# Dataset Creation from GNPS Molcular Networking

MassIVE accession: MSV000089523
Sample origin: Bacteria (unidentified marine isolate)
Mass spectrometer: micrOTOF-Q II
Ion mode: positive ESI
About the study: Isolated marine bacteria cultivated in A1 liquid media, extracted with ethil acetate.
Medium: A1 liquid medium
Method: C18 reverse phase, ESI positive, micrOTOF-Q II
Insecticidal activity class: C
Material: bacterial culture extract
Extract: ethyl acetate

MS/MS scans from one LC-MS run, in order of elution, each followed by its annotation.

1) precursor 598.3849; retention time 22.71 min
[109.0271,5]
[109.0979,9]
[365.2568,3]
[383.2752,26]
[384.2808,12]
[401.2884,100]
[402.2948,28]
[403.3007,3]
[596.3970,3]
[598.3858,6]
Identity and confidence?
C28H56NO12+; most likely C28H52O12 as [M+NH4]+. No structure assigned. (p = 0.94).
Assigned peaks: m/z 109.0271 C6H5O2+ | m/z 401.2884 C22H41O6+

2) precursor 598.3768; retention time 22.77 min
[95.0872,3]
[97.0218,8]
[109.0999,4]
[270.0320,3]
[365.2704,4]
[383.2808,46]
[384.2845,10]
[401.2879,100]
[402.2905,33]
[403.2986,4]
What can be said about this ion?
C28H56NO12+; most likely C28H52O12 as [M+NH4]+. No structure assigned. (p = 0.95).
Assigned peaks: m/z 401.2879 C22H41O6+

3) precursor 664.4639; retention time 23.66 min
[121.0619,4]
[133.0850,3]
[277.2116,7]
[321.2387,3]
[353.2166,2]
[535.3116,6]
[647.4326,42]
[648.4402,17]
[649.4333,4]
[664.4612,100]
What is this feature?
C34H66NO11+; most likely C34H62O11 as [M+NH4]+. No structure assigned. Likely class: Benzene and substituted derivatives. (p = 0.96).
Assigned peaks: m/z 133.0850 C6H13O3+ | m/z 277.2116 C18H29O2+ | m/z 321.2387 C20H33O3+ | m/z 353.2166 C16H33O8+ | m/z 535.3116 C26H47O11+ | m/z 647.4326 C34H63O11+ | m/z 664.4612 precursor
Possible structures for C34H62O11 [M+NH4]+ (probability): 48% Oxtoxynol-10, CC(C)(C)CC(C)(C)c1ccc(OCCOCCOCCOCCOCCOCCOCCOCCOCCOCCO)cc1 | 7% CCCCCC(C)(C)c1ccc(OCCOCCOCCOCCOCCOCCOCCOCCOCCOCCO)cc1 | 4% CCCCCCCCc1ccc(OCCOCCOCCOCCOCCOCCOCCOCCOCCOCCO)cc1 | 4% CCCCCCCCc1ccccc1OCCOCCOCCOCCOCCOCCOCCOCCOCCOCCO | 37% other

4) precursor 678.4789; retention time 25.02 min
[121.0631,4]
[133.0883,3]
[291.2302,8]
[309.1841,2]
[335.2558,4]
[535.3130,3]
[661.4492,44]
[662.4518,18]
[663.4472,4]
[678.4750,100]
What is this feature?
The ion is C35H68NO11+. (p = 0.96).
Assigned peaks: m/z 121.0631 C8H9O+ | m/z 291.2302 C19H31O2+ | m/z 309.1841 C21H25O2+ | m/z 335.2558 C21H35O3+ | m/z 535.3130 C26H47O11+ | m/z 661.4492 C35H65O11+ | m/z 678.4750 precursor

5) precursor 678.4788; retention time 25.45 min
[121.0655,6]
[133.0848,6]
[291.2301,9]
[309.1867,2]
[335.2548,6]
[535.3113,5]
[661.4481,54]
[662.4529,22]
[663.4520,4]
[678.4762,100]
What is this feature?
C35H68NO11+; most likely C35H64O11 as [M+NH4]+. No structure assigned. (p = 0.93).
Assigned peaks: m/z 121.0655 C8H9O+ | m/z 133.0848 C6H13O3+ | m/z 291.2301 C19H31O2+ | m/z 335.2548 C21H35O3+ | m/z 535.3113 C26H47O11+ | m/z 661.4481 C35H65O11+ | m/z 678.4762 precursor
Possible structures for C35H64O11 [M+NH4]+ (probability): 49% CCCCCCCCCc1ccc(OCCOCCOCCOCCOCCOCCOCCOCCOCCOCCO)cc1 | 4% CC(C)CCCCCCc1ccc(OCCOCCOCCOCCOCCOCCOCCOCCOCCOCCO)cc1 | 4% CCCCCCCCCc1ccccc1OCCOCCOCCOCCOCCOCCOCCOCCOCCOCCO | 4% CC(C)C(C)CC(C)(C)c1ccc(OCCOCCOCCOCCOCCOCCOCCOCCOCCOCCO)cc1 | 4% CCCCCCC(C)(C)c1ccc(OCCOCCOCCOCCOCCOCCOCCOCCOCCOCCO)cc1 | 35% other

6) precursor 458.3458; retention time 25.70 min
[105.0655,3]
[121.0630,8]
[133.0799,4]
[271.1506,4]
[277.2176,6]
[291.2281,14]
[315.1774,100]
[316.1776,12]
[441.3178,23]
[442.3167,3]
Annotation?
C25H48NO6+; most likely C25H44O6 as [M+NH4]+. No structure assigned. (p = 0.92).
Assigned peaks: m/z 121.0630 C8H9O+ | m/z 315.1774 C16H27O6+ | m/z 316.1776 C15H26NO6+ | m/z 441.3178 C25H45O6+
Possible structures for C25H44O6 [M+NH4]+ (probability): 26% CCCCCCC(C)(C)c1ccc(OCCOCCOCCOCCOCCO)cc1 | 11% CCCCCCCCCc1ccc(OCCOCCOCCOCCOCCO)cc1 | 4% CCCCCC(C)(CC)c1ccc(OCCOCCOCCOCCOCCO)cc1 | 59% other

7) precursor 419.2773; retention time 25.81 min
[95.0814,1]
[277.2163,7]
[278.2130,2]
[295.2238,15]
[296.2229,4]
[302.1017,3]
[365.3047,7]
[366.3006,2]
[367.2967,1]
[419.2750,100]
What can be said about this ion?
C23H40NaO5+; most likely C23H40O5 as [M+Na]+. No structure assigned. This ion alone may not settle the call. (p = 0.92).
Assigned peaks: m/z 277.2163 C18H29O2+ | m/z 419.2750 precursor

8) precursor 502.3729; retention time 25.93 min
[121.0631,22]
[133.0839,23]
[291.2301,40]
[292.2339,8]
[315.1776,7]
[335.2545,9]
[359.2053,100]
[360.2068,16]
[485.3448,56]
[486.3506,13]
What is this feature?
C27H52NO7+; most likely C27H48O7 as [M+NH4]+. No structure assigned. (p = 0.95).
Assigned peaks: m/z 121.0631 C8H9O+ | m/z 315.1776 C16H27O6+ | m/z 359.2053 C18H31O7+ | m/z 485.3448 C27H49O7+
Possible structures for C27H48O7 [M+NH4]+ (probability): 16% CCCCCCC(C)(C)c1ccc(OCCOCCOCCOCCOCCOCCO)cc1 | 4% CCCCCCCCCc1ccc(OCCOCCOCCOCCOCCOCCO)cc1 | 80% other

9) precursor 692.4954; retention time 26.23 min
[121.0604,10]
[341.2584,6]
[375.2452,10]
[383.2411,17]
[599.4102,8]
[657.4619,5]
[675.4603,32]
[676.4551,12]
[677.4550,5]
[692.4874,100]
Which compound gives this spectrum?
No confident match or formula.

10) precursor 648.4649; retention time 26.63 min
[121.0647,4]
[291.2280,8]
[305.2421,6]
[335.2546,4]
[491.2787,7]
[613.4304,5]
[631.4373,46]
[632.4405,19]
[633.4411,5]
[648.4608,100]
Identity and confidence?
The ion is C34H66NO10+. (p = 0.93).
Assigned peaks: m/z 121.0647 C8H9O+ | m/z 291.2280 C19H31O2+ | m/z 335.2546 C21H35O3+ | m/z 491.2787 C24H43O10+ | m/z 613.4304 C34H61O9+ | m/z 631.4373 C34H63O10+ | m/z 648.4608 precursor

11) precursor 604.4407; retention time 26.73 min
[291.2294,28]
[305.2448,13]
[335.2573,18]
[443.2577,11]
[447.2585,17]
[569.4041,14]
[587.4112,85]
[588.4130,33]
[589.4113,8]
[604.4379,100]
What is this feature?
The ion is C32H62NO9+. (p = 0.93).
Assigned peaks: m/z 291.2294 C19H31O2+ | m/z 305.2448 C20H33O2+ | m/z 447.2585 C22H39O9+ | m/z 569.4041 C32H57O8+ | m/z 587.4112 C32H59O9+ | m/z 604.4379 precursor

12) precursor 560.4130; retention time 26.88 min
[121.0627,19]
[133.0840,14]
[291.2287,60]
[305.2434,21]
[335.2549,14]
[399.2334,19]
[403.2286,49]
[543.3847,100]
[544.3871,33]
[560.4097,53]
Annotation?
C30H58NO8+; most likely C30H54O8 as [M+NH4]+. No structure assigned. (p = 0.93).
Assigned peaks: m/z 121.0627 C8H9O+ | m/z 291.2287 C19H31O2+ | m/z 305.2434 C20H33O2+ | m/z 403.2286 C20H35O8+ | m/z 543.3847 C30H55O8+ | m/z 560.4097 precursor
